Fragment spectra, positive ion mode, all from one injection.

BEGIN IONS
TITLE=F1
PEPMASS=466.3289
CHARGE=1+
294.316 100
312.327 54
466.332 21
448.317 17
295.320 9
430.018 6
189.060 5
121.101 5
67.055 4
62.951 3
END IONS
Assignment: Likely formula C23H48NO6P ([M+H]+, ion C23H49NO6P+). Confidence 0.95. tR 7.0 min.
Candidates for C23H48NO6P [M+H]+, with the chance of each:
CCCCCCCCC=CCCCCCCCCNCCOP(=O)(O)OCC(O)CO (in silico) 9%
something else 91%
Fragment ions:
67.055 C5H7+
121.101 C9H13+
294.316 C20H40N+ (C3H9O6P lost)
312.327 C20H42NO+ (C3H7O5P lost)
466.332 C23H49NO6P+ (precursor)

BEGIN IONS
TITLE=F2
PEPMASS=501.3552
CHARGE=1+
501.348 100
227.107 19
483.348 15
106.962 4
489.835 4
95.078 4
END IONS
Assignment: Unknown. tR 6.7 min.

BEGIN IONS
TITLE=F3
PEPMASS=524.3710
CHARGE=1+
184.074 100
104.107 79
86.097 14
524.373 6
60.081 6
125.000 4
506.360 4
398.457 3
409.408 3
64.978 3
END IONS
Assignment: [M+H]+ of LPC 18:0, C26H54NO7P (rule-based lipid annotation). tR 6.9 min.
Fragment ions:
60.081 C3H10N+
86.097 C5H12N+
104.107 C5H14NO+
125.000 C2H6O4P+
184.074 C5H15NO4P+
524.373 C26H55NO7P+ (precursor)

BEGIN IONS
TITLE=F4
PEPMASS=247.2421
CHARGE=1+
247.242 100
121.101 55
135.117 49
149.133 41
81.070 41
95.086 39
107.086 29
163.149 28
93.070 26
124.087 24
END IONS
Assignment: The ion is C18H31+. Confidence 1.00. tR 6.9 min.
Fragment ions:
81.070 C6H9+ (C12H22 lost)
93.070 C7H9+ (C11H22 lost)
95.086 C7H11+ (C11H20 lost)
107.086 C8H11+ (C10H20 lost)
121.101 C9H13+ (C9H18 lost)
135.117 C10H15+ (C8H16 lost)
149.133 C11H17+ (C7H14 lost)
163.149 C12H19+ (C6H12 lost)
247.242 C18H31+ (precursor)

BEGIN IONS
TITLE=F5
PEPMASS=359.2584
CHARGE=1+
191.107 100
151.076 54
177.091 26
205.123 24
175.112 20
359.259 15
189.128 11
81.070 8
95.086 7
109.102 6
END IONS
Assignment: The ion is C23H35O3+. Confidence 1.00. tR 6.8 min.
Fragment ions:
81.070 C6H9+
95.086 C7H11+
109.102 C8H13+
151.076 C9H11O2+
175.112 C12H15O+ (C11H20O2 lost)
177.091 C11H13O2+ (C12H22O lost)
189.128 C13H17O+ (C10H18O2 lost)
191.107 C12H15O2+ (C11H20O lost)
205.123 C13H17O2+ (C10H18O lost)
359.259 C23H35O3+ (precursor)

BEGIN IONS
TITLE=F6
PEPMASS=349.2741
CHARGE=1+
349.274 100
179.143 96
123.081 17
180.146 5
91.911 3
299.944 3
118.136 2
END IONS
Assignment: Likely formula C22H36O3 ([M+H]+, ion C22H37O3+). Confidence 0.95. tR 7.0 min.
Candidates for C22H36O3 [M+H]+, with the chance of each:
12,15-Epoxy-13,14-dimethyleicosa-10,12,14-trienoic acid, CCCCCc1oc(C=CCCCCCCCCC(=O)O)c(C)c1C 50%
10-(4-octylfuran-3-yl)dec-8-enoic acid, CCCCCCCCc1cocc1CC=CCCCCCCC(=O)O 4%
something else 46%
Fragment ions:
123.081 C8H11O+
179.143 C12H19O+ (C10H18O2 lost)
349.274 C22H37O3+ (precursor)

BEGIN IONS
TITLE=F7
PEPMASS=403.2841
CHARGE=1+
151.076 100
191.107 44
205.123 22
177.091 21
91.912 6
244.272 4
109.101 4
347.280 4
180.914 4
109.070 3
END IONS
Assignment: The ion is C25H39O4+. Confidence 1.00. tR 7.1 min.
Fragment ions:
109.101 C8H13+
151.076 C9H11O2+
177.091 C11H13O2+
191.107 C12H15O2+
205.123 C13H17O2+ (C12H22O2 lost)

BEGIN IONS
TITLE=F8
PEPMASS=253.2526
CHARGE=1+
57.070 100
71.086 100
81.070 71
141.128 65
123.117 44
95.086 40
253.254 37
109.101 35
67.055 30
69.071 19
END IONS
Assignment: The ion is C17H33O+. Confidence 1.00. tR 7.1 min.
Fragment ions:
57.070 C4H9+ (C13H24O lost)
67.055 C5H7+ (C12H26O lost)
69.071 C5H9+ (C12H24O lost)
71.086 C5H11+ (C12H22O lost)
81.070 C6H9+ (C11H24O lost)
95.086 C7H11+ (C10H22O lost)
109.101 C8H13+ (C9H20O lost)
123.117 C9H15+ (C8H18O lost)
141.128 C9H17O+ (C8H16 lost)
253.254 C17H33O+ (precursor)

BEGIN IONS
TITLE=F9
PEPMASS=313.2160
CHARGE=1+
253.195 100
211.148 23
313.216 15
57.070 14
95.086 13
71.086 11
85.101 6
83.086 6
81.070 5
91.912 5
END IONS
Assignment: The ion is C21H29O2+. Confidence 1.00. tR 6.7 min.
Fragment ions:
57.070 C4H9+
71.086 C5H11+
81.070 C6H9+
83.086 C6H11+
85.101 C6H13+
95.086 C7H11+
211.148 C16H19+ (C5H10O2 lost)
253.195 C19H25+ (C2H4O2 lost)
313.216 C21H29O2+ (precursor)

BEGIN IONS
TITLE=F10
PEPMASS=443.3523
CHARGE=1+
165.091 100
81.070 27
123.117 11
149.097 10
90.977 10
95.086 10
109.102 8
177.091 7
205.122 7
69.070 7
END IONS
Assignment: The ion is C29H47O3+. Confidence 1.00. tR 7.1 min.
Fragment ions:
69.070 C5H9+
81.070 C6H9+
95.086 C7H11+
109.102 C8H13+
123.117 C9H15+
149.097 C10H13O+
165.091 C10H13O2+
177.091 C11H13O2+
205.122 C13H17O2+

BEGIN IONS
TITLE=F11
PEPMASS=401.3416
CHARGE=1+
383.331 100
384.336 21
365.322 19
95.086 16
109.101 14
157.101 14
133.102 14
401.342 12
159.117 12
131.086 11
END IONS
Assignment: The ion is C27H45O2+. Confidence 1.00. tR 6.9 min.
Fragment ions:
95.086 C7H11+
109.101 C8H13+
131.086 C10H11+
133.102 C10H13+
157.101 C12H13+
159.117 C12H15+
365.322 C27H41+ (2 H2O lost)
383.331 C27H43O+ (H2O lost)
401.342 C27H45O2+ (precursor)

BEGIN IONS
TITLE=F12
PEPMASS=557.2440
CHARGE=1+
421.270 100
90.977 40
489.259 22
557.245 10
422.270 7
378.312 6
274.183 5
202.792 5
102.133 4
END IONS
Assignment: Unassigned. tR 6.7 min.

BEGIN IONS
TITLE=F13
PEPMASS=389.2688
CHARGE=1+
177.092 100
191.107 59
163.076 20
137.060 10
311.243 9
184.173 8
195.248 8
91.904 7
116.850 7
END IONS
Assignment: The ion is C24H37O4+. Confidence 0.96. tR 6.8 min.
Fragment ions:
137.060 C8H9O2+
163.076 C10H11O2+
177.092 C11H13O2+
191.107 C12H15O2+ (C12H22O2 lost)

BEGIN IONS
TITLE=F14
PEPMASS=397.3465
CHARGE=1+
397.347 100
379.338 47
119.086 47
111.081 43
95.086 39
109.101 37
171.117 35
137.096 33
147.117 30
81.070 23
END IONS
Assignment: The ion is C28H45O+. Confidence 1.00. tR 7.4 min.
Fragment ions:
81.070 C6H9+
95.086 C7H11+
109.101 C8H13+
111.081 C7H11O+
119.086 C9H11+
137.096 C9H13O+
147.117 C11H15+
171.117 C13H15+
379.338 C28H43+ (H2O lost)
397.347 C28H45O+ (precursor)

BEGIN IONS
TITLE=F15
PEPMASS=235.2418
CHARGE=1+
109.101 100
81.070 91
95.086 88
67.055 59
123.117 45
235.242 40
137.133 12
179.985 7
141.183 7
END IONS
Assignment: The ion is C17H31+. Confidence 1.00. tR 7.2 min.
Candidates, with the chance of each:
heptadeca-8,10-dien-7-ol, CCCCCCC=CC=CC(O)CCCCCC as [M+H-H2O]+ 14%
heptadeca-9,11-dien-8-ol, CCCCCC=CC=CC(O)CCCCCCC as [M+H-H2O]+ 14%
heptadeca-7,9-dien-6-ol, CCCCCCCC=CC=CC(O)CCCCC as [M+H-H2O]+ 13%
3Z,6Z,9Z-Heptadecatriene, CCC=CCC=CCC=CCCCCCCC as [M+H]+ 8%
something else 51%
Fragment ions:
67.055 C5H7+ (C12H24 lost)
81.070 C6H9+ (C11H22 lost)
95.086 C7H11+ (C10H20 lost)
109.101 C8H13+ (C9H18 lost)
123.117 C9H15+ (C8H16 lost)
137.133 C10H17+ (C7H14 lost)
235.242 C17H31+ (precursor)

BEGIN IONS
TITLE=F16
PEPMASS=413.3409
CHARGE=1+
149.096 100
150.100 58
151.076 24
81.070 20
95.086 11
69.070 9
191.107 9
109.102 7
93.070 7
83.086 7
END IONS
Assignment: The ion is C28H45O2+. Confidence 0.98. tR 6.8 min.
Fragment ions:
69.070 C5H9+
81.070 C6H9+
83.086 C6H11+
93.070 C7H9+
95.086 C7H11+
109.102 C8H13+
149.096 C10H13O+
151.076 C9H11O2+
191.107 C12H15O2+

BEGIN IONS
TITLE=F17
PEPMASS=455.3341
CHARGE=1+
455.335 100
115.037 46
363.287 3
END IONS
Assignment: Likely formula C24H48O6 ([M+Na]+, ion C24H48NaO6+). Confidence 1.00. tR 7.0 min.
Fragment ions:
115.037 C3H8NaO3+
363.287 C21H40NaO3+ (C3H8O3 lost)
455.335 C24H48NaO6+ (precursor)

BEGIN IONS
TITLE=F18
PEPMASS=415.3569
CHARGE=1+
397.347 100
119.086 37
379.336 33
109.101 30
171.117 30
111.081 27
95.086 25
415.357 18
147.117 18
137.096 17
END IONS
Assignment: Likely formula C28H46O2 ([M+H]+, ion C28H47O2+). Confidence 0.88. tR 7.4 min.
Fragment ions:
95.086 C7H11+
109.101 C8H13+
111.081 C7H11O+
119.086 C9H11+
137.096 C9H13O+
147.117 C11H15+
171.117 C13H15+
379.336 C28H43+ (2 H2O lost)
397.347 C28H45O+ (H2O lost)
415.357 C28H47O2+ (precursor)

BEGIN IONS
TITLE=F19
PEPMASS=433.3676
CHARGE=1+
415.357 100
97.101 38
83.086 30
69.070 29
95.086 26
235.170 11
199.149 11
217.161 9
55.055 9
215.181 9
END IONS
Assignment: Tentative composition C28H49O3+. Confidence 0.74. tR 7.0 min.
Fragment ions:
55.055 C4H7+
69.070 C5H9+
83.086 C6H11+
95.086 C7H11+
97.101 C7H13+
199.149 C15H19+
215.181 C16H23+
235.170 C15H23O2+ (C13H26O lost)
415.357 C28H47O2+ (H2O lost)

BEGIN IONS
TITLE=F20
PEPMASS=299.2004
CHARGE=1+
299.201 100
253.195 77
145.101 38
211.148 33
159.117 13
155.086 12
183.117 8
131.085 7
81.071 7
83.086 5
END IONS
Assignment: The ion is C20H27O2+. Confidence 1.00. tR 6.9 min.
Fragment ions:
81.071 C6H9+
83.086 C6H11+
131.085 C10H11+ (C10H16O2 lost)
145.101 C11H13+ (C9H14O2 lost)
155.086 C12H11+ (C8H16O2 lost)
159.117 C12H15+ (C8H12O2 lost)
183.117 C14H15+ (C6H12O2 lost)
211.148 C16H19+ (C4H8O2 lost)
253.195 C19H25+ (CH2O2 lost)
299.201 C20H27O2+ (precursor)

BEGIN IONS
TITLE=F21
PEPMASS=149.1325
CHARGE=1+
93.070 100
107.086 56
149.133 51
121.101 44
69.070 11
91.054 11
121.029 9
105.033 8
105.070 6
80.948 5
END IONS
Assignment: The ion is C11H17+. Confidence 1.00. tR 7.5 min.
Fragment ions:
69.070 C5H9+ (C6H8 lost)
91.054 C7H7+ (C4H10 lost)
93.070 C7H9+ (C4H8 lost)
105.070 C8H9+ (C3H8 lost)
107.086 C8H11+ (C3H6 lost)
121.101 C9H13+ (C2H4 lost)
149.133 C11H17+ (precursor)

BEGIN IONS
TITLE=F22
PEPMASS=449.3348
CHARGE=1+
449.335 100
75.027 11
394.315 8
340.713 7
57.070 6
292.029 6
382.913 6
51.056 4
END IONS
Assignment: Unknown. tR 6.9 min.

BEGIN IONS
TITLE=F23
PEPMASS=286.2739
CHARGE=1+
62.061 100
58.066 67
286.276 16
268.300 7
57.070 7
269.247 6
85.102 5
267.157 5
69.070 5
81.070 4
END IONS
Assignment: Fragments are those of a N-acylethanolamine. Mass fits NAE 15:0, C17H35NO2, as [M+H]+. tR 6.8 min.
Fragment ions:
57.070 C4H9+
58.066 C3H8N+
62.061 C2H8NO+
69.070 C5H9+
85.102 C6H13+
269.247 C17H33O2+ (NH3 lost)
286.276 C17H36NO2+ (precursor)

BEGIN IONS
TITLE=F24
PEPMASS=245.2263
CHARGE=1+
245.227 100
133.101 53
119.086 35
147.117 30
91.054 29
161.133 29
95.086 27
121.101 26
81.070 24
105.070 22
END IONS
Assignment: The ion is C18H29+. Confidence 1.00. tR 7.2 min.
Fragment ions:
81.070 C6H9+ (C12H20 lost)
91.054 C7H7+ (C11H22 lost)
95.086 C7H11+ (C11H18 lost)
105.070 C8H9+ (C10H20 lost)
119.086 C9H11+ (C9H18 lost)
121.101 C9H13+ (C9H16 lost)
133.101 C10H13+ (C8H16 lost)
147.117 C11H15+ (C7H14 lost)
161.133 C12H17+ (C6H12 lost)
245.227 C18H29+ (precursor)

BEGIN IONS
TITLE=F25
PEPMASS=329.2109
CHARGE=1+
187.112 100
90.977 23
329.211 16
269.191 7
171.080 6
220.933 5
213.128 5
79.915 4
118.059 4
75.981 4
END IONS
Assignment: Likely formula C21H28O3 ([M+H]+, ion C21H29O3+). Confidence 0.94. tR 7.0 min.
Candidates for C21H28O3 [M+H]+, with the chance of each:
methyl 7-oxodehydroabietate, COC(=O)C1(C)CCCC2(C)c3ccc(C(C)C)cc3C(=O)CC12 49%
COC(=O)C1(C)CCCC2(C)c3cc(O)c(C(C)C)cc3C=CC12 14%
C=C(C)c1cc(O)cc2c1CCC1C(C)(C(=O)OC)CCCC21C 6%
something else 31%
Fragment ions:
171.080 C12H11O+ (C9H18O2 lost)
187.112 C13H15O+ (C8H14O2 lost)
213.128 C15H17O+ (C6H12O2 lost)
269.191 C19H25O+ (C2H4O2 lost)
329.211 C21H29O3+ (precursor)

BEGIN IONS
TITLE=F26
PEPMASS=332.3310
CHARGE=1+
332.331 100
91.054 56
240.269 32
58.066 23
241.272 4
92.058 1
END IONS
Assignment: The ion is C23H42N+. Confidence 1.00. tR 6.8 min.
Fragment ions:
58.066 C3H8N+
91.054 C7H7+
240.269 C16H34N+ (C7H8 lost)
332.331 C23H42N+ (precursor)

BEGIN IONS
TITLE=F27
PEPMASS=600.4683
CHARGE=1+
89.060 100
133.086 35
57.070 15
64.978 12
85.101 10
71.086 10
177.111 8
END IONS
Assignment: Polidocanol, C30H62O10, [M+NH4]+, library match (level 2). SMILES CCCCCCCCCCCCOCCOCCOCCOCCOCCOCCOCCOCCOCCO The spectrum does not place double bonds or branches. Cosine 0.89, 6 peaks. tR 7.0 min.
Fragment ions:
57.070 C4H9+
71.086 C5H11+
85.101 C6H13+
89.060 C4H9O2+
133.086 C6H13O3+

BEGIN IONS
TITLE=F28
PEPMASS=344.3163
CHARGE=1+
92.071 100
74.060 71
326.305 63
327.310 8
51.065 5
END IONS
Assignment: Likely formula C20H41NO3 ([M+H]+, ion C20H42NO3+). Confidence 0.98. tR 7.1 min.
Fragment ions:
74.060 C3H8NO+
92.071 C3H10NO2+
326.305 C20H40NO2+ (H2O lost)

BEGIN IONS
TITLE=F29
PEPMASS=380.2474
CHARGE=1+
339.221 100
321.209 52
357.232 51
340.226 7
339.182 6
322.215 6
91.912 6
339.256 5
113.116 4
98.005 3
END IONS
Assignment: Unknown. tR 7.0 min.

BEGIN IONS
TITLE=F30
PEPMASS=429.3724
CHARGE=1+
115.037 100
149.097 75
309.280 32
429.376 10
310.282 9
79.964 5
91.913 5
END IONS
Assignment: Unassigned. tR 6.8 min.

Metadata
Organism or sample type: Rattus norvegicus
MS platform: Q Exactive
Study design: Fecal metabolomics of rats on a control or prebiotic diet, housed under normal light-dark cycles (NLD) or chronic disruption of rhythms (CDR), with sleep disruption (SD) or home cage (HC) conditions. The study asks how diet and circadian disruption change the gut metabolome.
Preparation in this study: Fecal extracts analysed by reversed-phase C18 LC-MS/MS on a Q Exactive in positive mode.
Run details: setting: chronic disruption of rhythms; treatment: control diet; material: feces
Data set: ONR Primary - Rat - fecal
